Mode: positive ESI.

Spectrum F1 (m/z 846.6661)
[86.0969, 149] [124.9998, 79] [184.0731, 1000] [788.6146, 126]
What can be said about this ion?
Not annotated. Retention time: 923 s.

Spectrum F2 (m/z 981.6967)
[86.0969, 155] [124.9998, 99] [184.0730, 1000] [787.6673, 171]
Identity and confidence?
Unassigned. Retention time: 956 s.

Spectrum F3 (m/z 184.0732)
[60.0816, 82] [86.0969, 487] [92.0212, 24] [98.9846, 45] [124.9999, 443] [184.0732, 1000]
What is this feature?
The ion is C5H15NO4P+. Retention time: 926 s.
Fragment ions: 184.0732: precursor; 124.9999: C2H6O4P+ (loss of C3H9N); 98.9846: H4O4P+ (loss of C5H11N); 86.0969: C5H12N+ (loss of H3PO4); 60.0816: C3H10N+ (loss of C2H5O4P)

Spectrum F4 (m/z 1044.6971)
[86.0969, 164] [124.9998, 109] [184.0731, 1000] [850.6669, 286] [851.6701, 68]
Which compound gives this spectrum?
No annotation. Retention time: 942 s.

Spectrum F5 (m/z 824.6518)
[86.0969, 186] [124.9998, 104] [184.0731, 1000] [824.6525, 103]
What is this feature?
ether phosphatidylcholine; PC O-40:4; C48H90NO7P; [M+H]+. Retention time: 947 s.
Fragment ions: 824.6525: precursor; 184.0731: C5H15NO4P+; 124.9998: C2H6O4P+; 86.0969: C5H12N+

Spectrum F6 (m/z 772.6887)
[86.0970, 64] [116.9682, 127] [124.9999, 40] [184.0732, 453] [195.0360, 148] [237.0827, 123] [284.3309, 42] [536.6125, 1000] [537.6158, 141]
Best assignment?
Unassigned. Retention time: 947 s.

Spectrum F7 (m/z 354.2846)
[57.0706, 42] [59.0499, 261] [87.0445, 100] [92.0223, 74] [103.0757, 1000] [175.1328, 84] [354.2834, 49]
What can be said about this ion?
Likely formula C17H36O6 ([M+NH4]+, ion C17H40NO6+). Likely class: Organooxygen compounds. Retention time: 943 s.
Structure candidates for C17H36O6 [M+NH4]+, most likely first: CCCCOCCOCCOCOCCOCCOCCCC 42%; not listed 58%
Fragment ions: 354.2834: precursor; 175.1328: C9H19O3+ (loss of C8H21NO3); 103.0757: C5H11O2+; 87.0445: C4H7O2+; 59.0499: C3H7O+; 57.0706: C4H9+

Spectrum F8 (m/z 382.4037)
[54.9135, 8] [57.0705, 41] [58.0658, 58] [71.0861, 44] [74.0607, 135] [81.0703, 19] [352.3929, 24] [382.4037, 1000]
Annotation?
Ion formula probably C25H52NO+. Retention time: 925 s.
Fragment ions: 382.4037: precursor; 81.0703: C6H9+; 74.0607: C3H8NO+; 71.0861: C5H11+; 58.0658: C3H8N+; 57.0705: C4H9+

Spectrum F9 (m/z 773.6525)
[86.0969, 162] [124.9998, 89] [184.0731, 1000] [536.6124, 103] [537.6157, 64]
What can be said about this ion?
Level 3: SM 39:1;O2 | C44H89N2O6P | [M+H]+. Sum composition; the individual chains are not resolved. Retention time: 943 s.
Fragment ions: 536.6124: C37H78N+; 184.0731: C5H15NO4P+; 124.9998: C2H6O4P+; 86.0969: C5H12N+

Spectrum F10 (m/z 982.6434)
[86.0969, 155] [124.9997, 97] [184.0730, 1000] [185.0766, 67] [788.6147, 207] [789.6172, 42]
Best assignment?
No annotation. Retention time: 927 s.

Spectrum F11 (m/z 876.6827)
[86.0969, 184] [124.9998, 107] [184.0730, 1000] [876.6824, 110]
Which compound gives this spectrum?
ether phosphatidylcholine; PC O-44:6; C52H94NO7P; [M+H]+. Sum composition; the individual chains are not resolved. Retention time: 951 s.
Fragment ions: 876.6824: precursor; 184.0730: C5H15NO4P+; 124.9998: C2H6O4P+; 86.0969: C5H12N+

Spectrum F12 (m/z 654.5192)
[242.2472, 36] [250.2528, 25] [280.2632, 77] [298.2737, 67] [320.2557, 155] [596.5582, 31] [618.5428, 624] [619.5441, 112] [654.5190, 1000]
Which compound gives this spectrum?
Unknown. Retention time: 932 s.

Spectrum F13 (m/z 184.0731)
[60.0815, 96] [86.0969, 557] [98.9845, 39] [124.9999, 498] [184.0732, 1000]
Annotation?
The ion is C5H15NO4P+. Retention time: 952 s.
Fragment ions: 184.0732: precursor; 124.9999: C2H6O4P+ (loss of C3H9N); 98.9845: H4O4P+ (loss of C5H11N); 86.0969: C5H12N+ (loss of H3PO4); 60.0815: C3H10N+ (loss of C2H5O4P)

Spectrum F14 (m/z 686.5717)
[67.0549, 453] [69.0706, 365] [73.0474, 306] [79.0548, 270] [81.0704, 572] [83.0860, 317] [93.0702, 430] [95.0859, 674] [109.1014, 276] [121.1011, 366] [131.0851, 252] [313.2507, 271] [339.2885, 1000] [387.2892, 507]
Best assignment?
[M+NH4]+ of DG 18:1_22:5, C43H72O5 (rule-based lipid annotation). Retention time: 924 s.
Fragment ions: 387.2892: C25H39O3+; 131.0851: C10H11+; 121.1011: C9H13+; 109.1014: C8H13+; 95.0859: C7H11+; 93.0702: C7H9+; 83.0860: C6H11+; 81.0704: C6H9+; 79.0548: C6H7+; 69.0706: C5H9+; 67.0549: C5H7+

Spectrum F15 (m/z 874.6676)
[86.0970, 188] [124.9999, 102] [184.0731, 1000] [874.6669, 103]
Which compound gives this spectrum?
Level 3: PC O-44:7 | C52H92NO7P | [M+H]+. Sum composition; the individual chains are not resolved. Retention time: 933 s.
Fragment ions: 874.6669: precursor; 184.0731: C5H15NO4P+; 124.9999: C2H6O4P+; 86.0970: C5H12N+

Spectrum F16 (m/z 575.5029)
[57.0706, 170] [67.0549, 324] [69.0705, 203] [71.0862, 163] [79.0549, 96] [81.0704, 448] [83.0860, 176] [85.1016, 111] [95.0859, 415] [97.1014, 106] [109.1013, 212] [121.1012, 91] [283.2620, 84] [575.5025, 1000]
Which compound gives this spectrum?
The ion is C37H67O4+. Retention time: 926 s.
Fragment ions: 575.5025: precursor; 121.1012: C9H13+; 109.1013: C8H13+; 97.1014: C7H13+; 95.0859: C7H11+; 85.1016: C6H13+; 83.0860: C6H11+; 81.0704: C6H9+; 79.0549: C6H7+; 71.0862: C5H11+; 69.0705: C5H9+; 67.0549: C5H7+; 57.0706: C4H9+

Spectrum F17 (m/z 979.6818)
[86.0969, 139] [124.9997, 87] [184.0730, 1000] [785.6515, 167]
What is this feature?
No annotation. Retention time: 926 s.

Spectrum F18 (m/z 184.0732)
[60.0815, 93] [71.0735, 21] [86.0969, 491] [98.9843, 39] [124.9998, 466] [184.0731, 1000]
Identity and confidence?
The ion is C5H15NO4P+. Retention time: 961 s.
Fragment ions: 184.0731: precursor; 124.9998: C2H6O4P+ (loss of C3H9N); 98.9843: H4O4P+ (loss of C5H11N); 86.0969: C5H12N+ (loss of H3PO4); 60.0815: C3H10N+ (loss of C2H5O4P)

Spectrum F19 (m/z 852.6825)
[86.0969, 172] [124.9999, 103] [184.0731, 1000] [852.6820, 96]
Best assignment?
ether phosphatidylcholine; PC O-42:4; C50H94NO7P; [M+H]+. Retention time: 953 s.
Fragment ions: 852.6820: precursor; 184.0731: C5H15NO4P+; 124.9999: C2H6O4P+; 86.0969: C5H12N+

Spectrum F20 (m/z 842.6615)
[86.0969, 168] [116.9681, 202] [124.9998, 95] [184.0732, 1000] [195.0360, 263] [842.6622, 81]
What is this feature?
phosphatidylcholine; PC 40:2; C48H92NO8P; [M+H]+. Retention time: 953 s.
Fragment ions: 842.6622: precursor; 184.0732: C5H15NO4P+; 124.9998: C2H6O4P+; 86.0969: C5H12N+

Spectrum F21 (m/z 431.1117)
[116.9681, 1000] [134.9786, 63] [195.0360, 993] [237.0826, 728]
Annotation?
Not annotated. Retention time: 936 s.

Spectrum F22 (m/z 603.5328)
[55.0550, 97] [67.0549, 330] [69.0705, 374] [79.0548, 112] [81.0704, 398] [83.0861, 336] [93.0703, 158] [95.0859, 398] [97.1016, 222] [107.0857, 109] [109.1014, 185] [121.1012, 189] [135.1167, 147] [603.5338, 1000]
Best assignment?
Likely formula C39H72O5 ([M+H-H2O]+, ion C39H71O4+). Likely class: Glycerolipids. Retention time: 959 s.
Fragment ions: 603.5338: precursor; 135.1167: C10H15+; 121.1012: C9H13+; 109.1014: C8H13+; 107.0857: C8H11+; 97.1016: C7H13+; 95.0859: C7H11+; 93.0703: C7H9+; 83.0861: C6H11+; 81.0704: C6H9+; 79.0548: C6H7+; 69.0705: C5H9+; 67.0549: C5H7+; 55.0550: C4H7+

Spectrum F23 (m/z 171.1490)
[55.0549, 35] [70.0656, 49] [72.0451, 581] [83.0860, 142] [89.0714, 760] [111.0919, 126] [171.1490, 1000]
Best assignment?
Likely formula C9H18N2O ([M+H]+, ion C9H19N2O+). Retention time: 938 s.
Structure candidates for C9H18N2O [M+H]+, most likely first: 3-Cyclohexyl-1,1-dimethylurea, CN(C)C(=O)NC1CCCCC1 28%; not listed 72%
Fragment ions: 171.1490: precursor; 111.0919: C6H11N2+ (loss of C3H8O); 89.0714: C3H9N2O+ (loss of C6H10); 83.0860: C6H11+ (loss of C3H8N2O); 72.0451: C3H6NO+ (loss of C6H13N); 70.0656: C4H8N+ (loss of C5H11NO); 55.0549: C4H7+ (loss of C5H12N2O)

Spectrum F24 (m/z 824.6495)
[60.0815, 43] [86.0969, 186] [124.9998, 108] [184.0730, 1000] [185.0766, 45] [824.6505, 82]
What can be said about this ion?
Lipid: PC O-40:4 (C48H90NO7P, [M+H]+). Retention time: 924 s.
Fragment ions: 824.6505: precursor; 184.0730: C5H15NO4P+; 124.9998: C2H6O4P+; 86.0969: C5H12N+; 60.0815: C3H10N+

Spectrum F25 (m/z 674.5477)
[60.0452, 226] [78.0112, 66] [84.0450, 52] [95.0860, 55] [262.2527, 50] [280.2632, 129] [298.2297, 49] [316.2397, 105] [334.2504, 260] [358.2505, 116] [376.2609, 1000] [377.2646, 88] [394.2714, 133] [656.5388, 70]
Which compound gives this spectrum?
C38H77NO6P+ fits the precursor and fragments; [M+H]+ of C38H76NO6P. Structure not assigned. Retention time: 938 s.
Fragment ions: 656.5388: C38H75NO5P+ (loss of H2O); 394.2714: C19H41NO5P+; 376.2609: C19H39NO4P+; 358.2505: C19H37NO3P+; 334.2504: C17H37NO3P+; 280.2632: C18H34NO+; 262.2527: C18H32N+; 95.0860: C7H11+; 84.0450: C4H6NO+; 60.0452: C2H6NO+

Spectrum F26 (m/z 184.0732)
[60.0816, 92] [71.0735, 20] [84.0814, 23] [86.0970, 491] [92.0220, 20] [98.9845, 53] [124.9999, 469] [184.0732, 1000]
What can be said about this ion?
The ion is C5H15NO4P+. Possibly formed in the source. Retention time: 936 s.
Fragment ions: 184.0732: precursor; 124.9999: C2H6O4P+ (loss of C3H9N); 98.9845: H4O4P+ (loss of C5H11N); 86.0970: C5H12N+ (loss of H3PO4); 84.0814: C5H10N+ (loss of H5O4P); 60.0816: C3H10N+ (loss of C2H5O4P)

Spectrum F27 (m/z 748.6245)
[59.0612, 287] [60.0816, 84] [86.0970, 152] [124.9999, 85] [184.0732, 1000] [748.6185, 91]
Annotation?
Lipid PC O-34:0 (C42H86NO7P, [M+H]+); chains and positions are not fixed. Retention time: 952 s.
Fragment ions: 748.6185: precursor; 184.0732: C5H15NO4P+; 124.9999: C2H6O4P+; 86.0970: C5H12N+; 60.0816: C3H10N+

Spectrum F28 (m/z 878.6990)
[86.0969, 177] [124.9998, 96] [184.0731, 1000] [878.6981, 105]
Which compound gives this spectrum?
Level 3: PC O-44:5 | C52H96NO7P | [M+H]+. Retention time: 960 s.
Fragment ions: 878.6981: precursor; 184.0731: C5H15NO4P+; 124.9998: C2H6O4P+; 86.0969: C5H12N+

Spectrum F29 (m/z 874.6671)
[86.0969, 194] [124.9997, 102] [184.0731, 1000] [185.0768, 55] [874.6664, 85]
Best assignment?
[M+H]+ of PC O-44:7, C52H92NO7P (rule-based lipid annotation). Retention time: 924 s.
Fragment ions: 874.6664: precursor; 184.0731: C5H15NO4P+; 124.9997: C2H6O4P+; 86.0969: C5H12N+

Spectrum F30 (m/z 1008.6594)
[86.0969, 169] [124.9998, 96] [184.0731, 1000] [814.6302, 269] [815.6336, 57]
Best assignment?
Unknown. Retention time: 925 s.

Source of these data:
Species: Homo sapiens
Mass spectrometer: Q-Exactive MS
Study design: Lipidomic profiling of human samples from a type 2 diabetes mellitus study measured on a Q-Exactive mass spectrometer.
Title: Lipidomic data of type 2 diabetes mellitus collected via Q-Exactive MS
